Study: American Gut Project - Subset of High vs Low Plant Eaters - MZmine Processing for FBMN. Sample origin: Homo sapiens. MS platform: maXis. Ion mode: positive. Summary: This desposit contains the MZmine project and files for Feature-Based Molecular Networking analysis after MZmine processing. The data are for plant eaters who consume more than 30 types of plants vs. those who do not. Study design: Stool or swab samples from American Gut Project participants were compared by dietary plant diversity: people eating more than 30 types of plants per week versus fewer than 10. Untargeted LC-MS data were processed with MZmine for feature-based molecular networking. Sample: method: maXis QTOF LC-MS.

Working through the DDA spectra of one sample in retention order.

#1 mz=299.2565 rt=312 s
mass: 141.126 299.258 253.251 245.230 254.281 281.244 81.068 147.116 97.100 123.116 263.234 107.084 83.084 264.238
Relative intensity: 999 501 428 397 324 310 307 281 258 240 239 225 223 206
ann: [C9H17O+ (loss of C9H18O2)] [precursor] [C17H33O+ (loss of CH2O2)] - - [C18H33O2+ (loss of H2O)] [C6H9+] [C11H15+ (loss of C7H20O3)] [C7H13+] [C9H15+ (loss of C9H20O3)] [C18H31O+ (loss of 2 H2O)] [C8H11+ (loss of C10H24O3)] [C6H11+] -
What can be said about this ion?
Ion formula C18H35O3+; adduct and structure open. Estimated probability 0.97.

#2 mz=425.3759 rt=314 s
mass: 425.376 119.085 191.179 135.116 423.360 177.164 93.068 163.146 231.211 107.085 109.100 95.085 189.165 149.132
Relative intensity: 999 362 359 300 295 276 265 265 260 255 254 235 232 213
ann: [precursor] [C9H11+] [C14H23+] [C10H15+] - [C13H21+] [C7H9+] [C12H19+] - [C8H11+] [C8H13+] [C7H11+] - [C11H17+]
Best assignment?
Ion formula C30H49O+; adduct and structure open. Estimated probability 0.99.

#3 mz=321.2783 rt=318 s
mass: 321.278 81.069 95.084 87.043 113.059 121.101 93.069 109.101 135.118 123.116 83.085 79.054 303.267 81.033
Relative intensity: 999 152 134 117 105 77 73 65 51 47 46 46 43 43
ann: [precursor] [C6H9+] [C7H11+] [C4H7O2+] [C6H9O2+] [C9H13+] [C7H9+] [C8H13+] - [C9H15+ (loss of C12H22O2)] [C6H11+] [C6H7+] [C21H35O+ (loss of H2O)] [C5H5O+]
Best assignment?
Ion formula C21H37O2+; adduct and structure open. Estimated probability 1.00.

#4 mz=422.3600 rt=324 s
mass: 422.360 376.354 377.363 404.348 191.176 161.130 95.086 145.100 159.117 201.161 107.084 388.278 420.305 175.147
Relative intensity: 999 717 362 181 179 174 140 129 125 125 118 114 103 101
ann: [precursor] [C25H46NO+ (loss of CH2O2)] - [C26H46NO2+ (loss of H2O)] - [C12H17+] - [C11H13+] [C12H15+] [C15H21+] [C8H11+] - - [C13H19+]
What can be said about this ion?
Tentative composition C26H48NO3+. Estimated probability 0.79.

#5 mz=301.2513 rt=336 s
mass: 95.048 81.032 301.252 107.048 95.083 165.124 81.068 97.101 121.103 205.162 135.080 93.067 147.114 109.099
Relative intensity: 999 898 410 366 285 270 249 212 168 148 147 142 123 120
ann: [C6H7O+] [C5H5O+] [precursor] [C7H7O+ (loss of C14H26)] - - [C6H9+] [C7H13+] - - [C9H11O+ (loss of C12H22)] - - [C8H13+ (loss of C13H20O)]
What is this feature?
Ion formula C21H33O+; adduct and structure open. Estimated probability 0.98.
Ranked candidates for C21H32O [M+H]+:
  2-[(1E,8Z,11Z)-heptadeca-1,8,11-trienyl]furan, CCCCCC=CCC=CCCCCCC=Cc1ccco1 19%
  something else 81%

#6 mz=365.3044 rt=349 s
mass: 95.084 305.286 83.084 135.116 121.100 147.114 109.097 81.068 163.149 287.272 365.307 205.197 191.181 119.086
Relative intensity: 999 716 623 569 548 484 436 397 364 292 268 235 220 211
ann: [C7H11+] - [C6H11+] [C10H15+] [C9H13+] - - [C6H9+] - [C21H35+ (loss of C2H6O3)] - - - [C9H11+]
Identity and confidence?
Ion formula C23H41O3+; adduct and structure open. Estimated probability 0.98.

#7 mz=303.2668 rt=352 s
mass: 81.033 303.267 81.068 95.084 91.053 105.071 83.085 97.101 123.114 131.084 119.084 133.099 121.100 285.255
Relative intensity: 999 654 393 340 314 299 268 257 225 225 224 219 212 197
ann: [C5H5O+] [precursor] [C6H9+] [C7H11+] [C7H7+] - [C6H11+] [C7H13+] - [C10H11+ (loss of C11H24O)] [C9H11+ (loss of C12H24O)] - [C9H13+ (loss of C12H22O)] [C21H33+ (loss of H2O)]
What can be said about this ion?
Ion formula C21H35O+; adduct and structure open. Estimated probability 1.00.
Ranked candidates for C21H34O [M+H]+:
  2-[(8Z,11Z)-heptadeca-8,11-dienyl]furan, CCCCCC=CCC=CCCCCCCCc1ccco1 11%
  something else 89%

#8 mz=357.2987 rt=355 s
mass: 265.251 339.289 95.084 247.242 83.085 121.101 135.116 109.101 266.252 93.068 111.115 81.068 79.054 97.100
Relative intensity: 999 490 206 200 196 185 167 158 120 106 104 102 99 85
ann: [C18H33O+ (loss of C3H8O3)] [C21H39O3+ (loss of H2O)] [C7H11+] [C18H31+ (loss of C3H10O4)] [C6H11+] [C9H13+] [C10H15+] [C8H13+] - [C7H9+] [C8H15+] - [C6H7+] [C7H13+]
Best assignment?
Tentative: MG 18:1 (C21H40O4, [M+H]+). (monoacylglycerol)

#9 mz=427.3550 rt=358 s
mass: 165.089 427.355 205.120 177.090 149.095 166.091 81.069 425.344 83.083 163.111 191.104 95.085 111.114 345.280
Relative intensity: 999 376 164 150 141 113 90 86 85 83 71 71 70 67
ann: [C10H13O2+] [precursor] [C13H17O2+] [C11H13O2+] [C10H13O+] - [C6H9+] - - [C11H15O+] [C12H15O2+] [C7H11+] - -
Which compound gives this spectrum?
Ion formula C29H47O2+; adduct and structure open. Estimated probability 0.94.
Ranked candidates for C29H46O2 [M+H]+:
  CC(C)=CCCC(C)=CCCC(C)CCCC1(C)CCc2c(C)c(O)c(C)c(C)c2O1 42%
  something else 58%

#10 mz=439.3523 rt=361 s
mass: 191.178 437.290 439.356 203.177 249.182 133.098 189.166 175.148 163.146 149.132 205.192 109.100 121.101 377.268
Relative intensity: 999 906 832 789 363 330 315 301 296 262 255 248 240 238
ann: [C14H23+] - [precursor] [C15H23+] [C16H25O2+ (loss of C14H22)] - - [C13H19+] [C12H19+] [C11H17+] [C15H25+] [C8H13+] [C9H13+] -
What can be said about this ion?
Ion formula C30H47O2+; adduct and structure open. Possibly formed in the source. Estimated probability 0.99.

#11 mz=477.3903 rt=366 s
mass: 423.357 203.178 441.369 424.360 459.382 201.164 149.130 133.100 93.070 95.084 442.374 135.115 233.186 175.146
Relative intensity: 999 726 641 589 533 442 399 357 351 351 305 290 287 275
ann: [C30H47O+ (loss of 3 H2O)] [C15H23+] [C30H49O2+ (loss of 2 H2O)] - [C30H51O3+ (loss of H2O)] - [C11H17+] [C10H13+] [C7H9+] [C7H11+] - [C10H15+] [C16H25O+] [C13H19+]
Annotation?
Ion C30H53O4+, likely [M+H]+ of C30H52O4; structure open. Estimated probability 0.93.
Ranked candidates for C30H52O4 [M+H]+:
  Protopanaxatriol, CC(C)=CCCC(C)(O)C1CCC2(C)C1C(O)CC1C3(C)CCC(O)C(C)(C)C3C(O)CC12C 21%
  Panaxatriol, CC1(C)CCCC(C)(C2CCC3(C)C2C(O)CC2C4(C)CCC(O)C(C)(C)C4C(O)CC23C)O1 7%
  CC(C)(O)C1CCC(C)(C2CCC3(C)C2C(O)CC2C4(C)CCC(O)C(C)(C)C4CCC23C)O1 4%
  something else 68%

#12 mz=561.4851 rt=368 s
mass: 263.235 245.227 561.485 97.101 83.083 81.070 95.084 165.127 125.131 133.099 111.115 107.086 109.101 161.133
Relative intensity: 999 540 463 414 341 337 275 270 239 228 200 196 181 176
ann: [C18H31O+] [C18H29+] [precursor] [C7H13+] - [C6H9+] [C7H11+] [C11H17O+] [C9H17+] [C10H13+] [C8H15+] [C8H11+] [C8H13+] -
Identity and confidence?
Ion formula C36H65O4+; adduct and structure open. Likely class: Fatty Acyls. Estimated probability 1.00.

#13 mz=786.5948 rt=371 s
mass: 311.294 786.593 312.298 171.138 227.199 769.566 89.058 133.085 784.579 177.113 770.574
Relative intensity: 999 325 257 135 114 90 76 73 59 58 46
ann: [C20H39O2+] [precursor] - [C10H19O2+] [C14H27O2+] [C40H81O13+ (loss of NH3)] [C4H9O2+] [C6H13O3+] - - -
Annotation?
Ion C40H84NO13+, likely [M+NH4]+ of C40H80O13; structure open. Estimated probability 0.94.
Ranked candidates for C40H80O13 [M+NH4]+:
  CCCCCCCCCCCCCCCCCC(=O)OCCOCCOCCOCCOCCOCCOCCOCCOCCOCCOCCO 50%
  CC(C)CCCCCCCCCCCCCCC(=O)OCCOCCOCCOCCOCCOCCOCCOCCOCCOCCOCCO (in silico) 3%
  something else 47%

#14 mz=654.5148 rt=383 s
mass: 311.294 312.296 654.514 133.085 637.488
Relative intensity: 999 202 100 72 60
ann: [C20H39O2+] - [precursor] - [C34H69O10+ (loss of NH3)]
Annotation?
Ion C34H72NO10+, likely [M+NH4]+ of C34H68O10; structure open. Likely class: Fatty Acyls. Estimated probability 0.98.
Ranked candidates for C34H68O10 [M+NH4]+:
  CCCCCCCCCCCCCCCCCC(=O)OCCOCCOCCOCCOCCOCCOCCOCCO 57%
  something else 43%

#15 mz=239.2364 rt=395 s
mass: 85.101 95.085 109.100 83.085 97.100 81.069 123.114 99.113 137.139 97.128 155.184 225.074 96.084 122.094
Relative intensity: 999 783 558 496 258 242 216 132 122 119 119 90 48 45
ann: [C6H13+ (loss of C10H18O)] [C7H11+ (loss of C9H20O)] [C8H13+ (loss of C8H18O)] [C6H11+ (loss of C10H20O)] [C7H13+ (loss of C9H18O)] [C6H9+ (loss of C10H22O)] - - - - - - - -
Identity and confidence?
Ion formula C16H31O+; adduct and structure open. Likely class: Fatty Acyls. Estimated probability 1.00.

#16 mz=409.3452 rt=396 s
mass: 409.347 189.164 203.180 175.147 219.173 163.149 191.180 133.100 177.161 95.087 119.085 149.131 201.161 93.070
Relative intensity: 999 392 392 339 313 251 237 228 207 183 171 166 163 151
ann: [precursor] [C14H21+] [C15H23+] [C13H19+] [C15H23O+ (loss of C14H22)] - - [C10H13+] [C13H21+] - [C9H11+] [C11H17+] [C15H21+] [C7H9+]
Identity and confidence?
Ion formula C29H45O+; adduct and structure open. Estimated probability 0.96.
Ranked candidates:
  CC1(C)CCC2=C(C1)C1=CCC3C4(C)CCC(=O)C(C)(C)C4CCC3(C)C1(C)CC2 as [M+H]+ (in silico) 7%
  CC1(C)CCC2(O)CCC3(C)C(=CCC4C5(C)CCC(=O)C(C)(C)C5CCC43C)C2C1 as [M+H-H2O]+ 5%
  something else 88%

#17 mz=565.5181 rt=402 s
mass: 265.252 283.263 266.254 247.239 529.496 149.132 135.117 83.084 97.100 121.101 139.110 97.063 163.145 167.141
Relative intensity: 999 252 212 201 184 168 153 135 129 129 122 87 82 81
ann: [C18H33O+] [C18H35O2+] - [C18H31+] [C36H65O2+ (loss of 2 H2O)] [C11H17+] [C10H15+] [C6H11+] [C7H13+] [C9H13+] [C9H15O+] [C6H9O+] - [C11H19O+]
What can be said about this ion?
Ion formula C36H69O4+; adduct and structure open. Estimated probability 1.00.

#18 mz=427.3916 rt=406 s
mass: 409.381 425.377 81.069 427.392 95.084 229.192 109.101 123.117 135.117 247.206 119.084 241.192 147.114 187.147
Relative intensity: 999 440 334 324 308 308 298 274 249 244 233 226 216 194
ann: [C30H49+ (loss of H2O)] - [C6H9+] [precursor] [C7H11+] [C17H25+ (loss of C13H26O)] [C8H13+] [C9H15+] [C10H15+] [C17H27O+ (loss of C13H24)] [C9H11+] [C18H25+ (loss of C12H26O)] - [C14H19+]
Identity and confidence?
Ion C30H51O+, likely [M+H]+ of C30H50O; structure open. Estimated probability 1.00.
Ranked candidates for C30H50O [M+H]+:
  Citrostadienol, CC=C(CCC(C)C1CCC2C3=CCC4C(C)C(O)CCC4(C)C3CCC21C)C(C)C 40%
  obtusifoliol, C=C(CCC(C)C1CCC2(C)C3=C(CCC12C)C1(C)CCC(O)C(C)C1CC3)C(C)C 21%
  lanosterol, CC(C)=CCCC(C)C1CCC2(C)C3=C(CCC12C)C1(C)CCC(O)C(C)(C)C1CC3 8%
  CC=C(CCC(C)C1CCC2C3=CCC4(C)CC(O)CCC4(C)C3CCC21C)C(C)C 4%
  C=C(CCC(C)C1CCC2(C)C3=C(CCC12C)C1CCC(O)C(C)(C)C1CC3)C(C)C 4%
  something else 23%

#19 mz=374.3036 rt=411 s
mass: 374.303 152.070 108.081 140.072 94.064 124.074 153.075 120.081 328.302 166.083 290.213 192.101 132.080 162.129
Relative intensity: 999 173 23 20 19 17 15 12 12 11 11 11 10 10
ann: [precursor] [C8H10NO2+] [C7H10N+] - [C6H8N+] [C7H10NO+] - [C8H10N+] - - - [C11H14NO2+ (loss of C13H26)] [C9H10N+] -
Annotation?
Ion formula C24H40NO2+; adduct and structure open. Estimated probability 0.95.

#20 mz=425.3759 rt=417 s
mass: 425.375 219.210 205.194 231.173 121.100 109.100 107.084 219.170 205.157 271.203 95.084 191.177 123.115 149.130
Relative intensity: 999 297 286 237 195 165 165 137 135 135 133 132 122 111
ann: [precursor] [C16H27+] [C15H25+] [C16H23O+ (loss of C14H26)] [C9H13+] [C8H13+] [C8H11+] - [C14H21O+] [C19H27O+ (loss of C11H22)] [C7H11+] [C14H23+] [C9H15+] [C11H17+]
Identity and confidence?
Ion C30H49O+, likely [M+H]+ of C30H48O; structure open. Likely class: Prenol lipids. Estimated probability 0.83.

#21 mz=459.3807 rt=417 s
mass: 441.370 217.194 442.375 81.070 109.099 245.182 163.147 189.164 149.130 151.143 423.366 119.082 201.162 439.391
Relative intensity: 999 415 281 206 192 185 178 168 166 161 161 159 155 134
ann: [C30H49O2+ (loss of H2O)] [C16H25+] - [C6H9+] - - [C12H19+] [C14H21+] [C11H17+] - - - [C15H21+] -
Identity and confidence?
Ion formula C30H51O3+; adduct and structure open. Estimated probability 0.99.
Ranked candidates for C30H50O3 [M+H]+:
  CC1(C)OC(C)(C2CCC3(C)C2CCC2C4(C)CCC(=O)C(C)(C)C4CCC23C)CCC1O 24%
  ocotillone, CC(C)(O)C1CCC(C)(C2CCC3(C)C2CCC2C4(C)CCC(=O)C(C)(C)C4CCC23C)O1 21%
  24,25-Dihydroxydammar-20-en-3-one, C=C(CCC(O)C(C)(C)O)C1CCC2(C)C1CCC1C3(C)CCC(=O)C(C)(C)C3CCC12C 7%
  20S,24S-dihydroxydammer-25-en-3-one, C=C(C)C(O)CCC(C)(O)C1CCC2(C)C1CCC1C3(C)CCC(=O)C(C)(C)C3CCC12C 7%
  soyasapogenol B, CC1(C)CC(O)C2(C)CCC3(C)C(=CCC4C5(C)CCC(O)C(C)(CO)C5CCC43C)C2C1 6%
  something else 35%

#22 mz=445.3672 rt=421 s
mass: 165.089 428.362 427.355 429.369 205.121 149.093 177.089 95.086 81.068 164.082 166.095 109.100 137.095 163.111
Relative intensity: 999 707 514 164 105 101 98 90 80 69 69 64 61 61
ann: [C10H13O2+] - [C29H47O2+ (loss of H2O)] - [C13H17O2+] - [C11H13O2+] [C7H11+] [C6H9+] - - [C8H13+] [C9H13O+] [C11H15O+]
What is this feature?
Ion formula C29H49O3+; adduct and structure open. Likely class: Prenol lipids. Estimated probability 1.00.

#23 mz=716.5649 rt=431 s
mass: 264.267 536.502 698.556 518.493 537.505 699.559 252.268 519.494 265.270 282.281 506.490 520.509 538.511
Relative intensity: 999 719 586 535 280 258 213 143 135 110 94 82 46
ann: [C18H34N+] [C34H66NO3+ (loss of C6H12O6)] [C40H76NO8+ (loss of H2O)] [C34H64NO2+ (loss of C6H14O7)] - - [C17H34N+] - - - [C33H64NO2+] [C34H66NO2+ (loss of C6H12O7)] -
Identity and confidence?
Ion C40H78NO9+, likely [M+H]+ of C40H77NO9; structure open. Estimated probability 0.98.

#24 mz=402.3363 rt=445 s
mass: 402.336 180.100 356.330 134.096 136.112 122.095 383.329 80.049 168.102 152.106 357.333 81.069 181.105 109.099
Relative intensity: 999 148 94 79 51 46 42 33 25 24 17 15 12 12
ann: [precursor] [C10H14NO2+] [C25H42N+ (loss of CH2O2)] [C9H12N+] [C9H14N+] [C8H12N+] - [C5H6N+] [C9H14NO2+] [C9H14NO+] - [C6H9+] - [C8H13+]
Which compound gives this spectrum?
Ion C26H44NO2+, likely [M+H]+ of C26H43NO2; structure open. Estimated probability 0.77.

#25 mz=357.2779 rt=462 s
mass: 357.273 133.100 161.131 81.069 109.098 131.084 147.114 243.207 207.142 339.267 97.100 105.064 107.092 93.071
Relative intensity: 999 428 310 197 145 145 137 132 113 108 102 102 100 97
ann: [precursor] [C10H13+] [C12H17+ (loss of C12H20O2)] [C6H9+] - [C10H11+] [C11H15+] [C18H27+ (loss of C6H10O2)] - [C24H35O+ (loss of H2O)] [C7H13+] - - -
Which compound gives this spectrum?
Ion formula C24H37O2+; adduct and structure open. Possibly formed in the source. Estimated probability 0.99.

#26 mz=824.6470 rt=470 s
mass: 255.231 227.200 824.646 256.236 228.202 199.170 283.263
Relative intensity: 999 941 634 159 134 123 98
ann: [C16H31O2+] [C14H27O2+] [precursor] - - - [C18H35O2+]
Which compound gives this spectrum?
Ion C44H90NO12+, likely [M+NH4]+ of C44H86O12; structure open. Likely class: Glycerolipids. Estimated probability 0.94.
Ranked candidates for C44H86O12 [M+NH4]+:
  CCCCCCCCCCCCCC(=O)OCCOCCOCCOCCOCCOCCOCCOCCOCCOC(=O)CCCCCCCCCCC (in silico) 21%
  something else 79%

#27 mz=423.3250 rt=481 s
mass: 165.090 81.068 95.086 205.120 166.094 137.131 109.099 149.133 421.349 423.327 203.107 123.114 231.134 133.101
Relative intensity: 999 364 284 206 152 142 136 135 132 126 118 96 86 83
ann: [C10H13O2+] [C6H9+] [C7H11+] [C13H17O2+] - [C10H17+] [C8H13+] - - [precursor] - - [C15H19O2+ (loss of C14H24)] [C10H13+]
Which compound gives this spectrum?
Ion formula C29H43O2+; adduct and structure open. Likely class: Prenol lipids. Estimated probability 1.00.
Ranked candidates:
  Vatiquinone, CC(C)=CCCC(C)=CCCC(C)=CCCC(C)(O)CCC1=C(C)C(=O)C(C)=C(C)C1=O as [M+H-H2O]+ 30%
  CC(C)=CCCC(C)=CC=CC(C)=CCCC1(C)CCc2c(C)c(O)c(C)c(C)c2O1 as [M+H]+ 10%
  something else 60%

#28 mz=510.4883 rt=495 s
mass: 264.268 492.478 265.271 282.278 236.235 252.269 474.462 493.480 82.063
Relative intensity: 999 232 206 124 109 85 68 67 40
ann: [C18H34N+] [C32H62NO2+ (loss of H2O)] - [C18H36NO+] [C16H30N+] [C17H34N+] [C32H60NO+ (loss of 2 H2O)] - [C5H8N+]
Which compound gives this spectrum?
ceramide; Cer 18:1;O2/14:0; C32H63NO3; [M+H]+. Double-bond positions are not determined.

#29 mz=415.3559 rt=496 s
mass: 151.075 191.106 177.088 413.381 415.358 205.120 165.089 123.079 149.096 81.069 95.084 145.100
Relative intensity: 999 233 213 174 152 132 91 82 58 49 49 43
ann: [C9H11O2+] [C12H15O2+] - - [precursor] [C13H17O2+] [C10H13O2+] [C8H11O+] [C10H13O+] [C6H9+] [C7H11+] [C11H13+]
What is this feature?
Ion formula C28H47O2+; adduct and structure open. Estimated probability 0.99.
Ranked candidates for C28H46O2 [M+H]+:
  CC(C)=CCCC(C)CCCC(C)CCCC1(C)CCc2cc(O)c(C)c(C)c2O1 14%
  CC(C)=CCCC(C)CCCC(C)CCCC1(C)CCc2c(C)c(O)cc(C)c2O1 7%
  something else 79%

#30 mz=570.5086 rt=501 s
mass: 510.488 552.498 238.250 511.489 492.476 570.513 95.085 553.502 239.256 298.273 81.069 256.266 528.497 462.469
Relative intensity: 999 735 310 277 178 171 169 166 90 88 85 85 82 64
ann: [C32H64NO3+ (loss of C2H4O2)] [C34H66NO4+ (loss of H2O)] [C16H32N+] - [C32H62NO2+ (loss of C2H6O3)] - [C7H11+] - - [C18H36NO2+] [C6H9+] - [C32H66NO4+ (loss of C2H2O)] -
Identity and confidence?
Ion C34H68NO5+, likely [M+H]+ of C34H67NO5; structure open. Estimated probability 0.93.

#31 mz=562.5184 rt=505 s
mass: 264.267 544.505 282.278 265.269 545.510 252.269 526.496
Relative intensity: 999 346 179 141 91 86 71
ann: [C18H34N+] [C36H66NO2+ (loss of H2O)] [C18H36NO+] - - - [C36H64NO+ (loss of 2 H2O)]
Best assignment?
[M+H]+ of Cer 18:1;O2/18:2, C36H67NO3 (rule-based lipid annotation). Double-bond positions are not determined.

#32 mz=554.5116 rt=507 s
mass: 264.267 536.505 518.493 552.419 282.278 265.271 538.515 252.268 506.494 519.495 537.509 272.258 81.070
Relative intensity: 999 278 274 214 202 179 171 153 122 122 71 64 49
ann: [C18H34N+] - [C34H64NO2+ (loss of 2 H2O)] - [C18H36NO+] - - [C17H34N+] [C33H64NO2+ (loss of CH4O2)] - - [C16H34NO2+] [C6H9+]
Best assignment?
Ion C34H68NO4+, likely [M+H]+ of C34H67NO4; structure open. Likely class: Organooxygen compounds. Estimated probability 0.96.

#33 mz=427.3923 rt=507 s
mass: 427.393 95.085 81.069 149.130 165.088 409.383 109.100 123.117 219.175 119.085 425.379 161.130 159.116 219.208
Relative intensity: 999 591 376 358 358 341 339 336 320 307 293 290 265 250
ann: [precursor] [C7H11+] [C6H9+] [C11H17+] - [C30H49+ (loss of H2O)] [C8H13+] [C9H15+] - [C9H11+] - [C12H17+] [C12H15+] [C16H27+]
Best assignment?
Ion formula C30H51O+; adduct and structure open. Estimated probability 0.99.
